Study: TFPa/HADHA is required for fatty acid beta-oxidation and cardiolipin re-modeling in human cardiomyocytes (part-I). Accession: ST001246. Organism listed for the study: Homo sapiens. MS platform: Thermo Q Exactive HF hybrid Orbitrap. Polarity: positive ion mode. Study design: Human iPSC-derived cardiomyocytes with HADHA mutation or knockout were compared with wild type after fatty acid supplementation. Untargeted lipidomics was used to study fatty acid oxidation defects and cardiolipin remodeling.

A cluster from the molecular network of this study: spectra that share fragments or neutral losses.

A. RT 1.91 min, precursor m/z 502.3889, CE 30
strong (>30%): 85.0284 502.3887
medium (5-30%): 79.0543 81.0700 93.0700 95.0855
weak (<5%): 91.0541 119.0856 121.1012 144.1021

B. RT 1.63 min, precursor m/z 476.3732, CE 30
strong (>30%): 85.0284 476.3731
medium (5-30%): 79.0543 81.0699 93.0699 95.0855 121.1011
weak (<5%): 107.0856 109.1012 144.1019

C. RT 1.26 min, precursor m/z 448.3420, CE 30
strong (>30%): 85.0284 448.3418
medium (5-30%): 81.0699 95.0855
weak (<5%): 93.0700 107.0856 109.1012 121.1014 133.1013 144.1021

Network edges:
B = C +C2H4 (28.0313)
A = B +C2H2 (26.0157)

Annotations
B: acylcarnitine; CAR 22:4; C29H49NO4; [M+H]+. The chain is known only by its carbons and double bonds.
C: Fragments are those of a acylcarnitine. Mass fits CAR 20:4, C27H45NO4, as [M+H]+.
A: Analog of CAR 20:4; mass difference +54.0470, +C4H6. Ion C31H52NO4+, neutral C31H51NO4. Treat the relationship as a lead only.
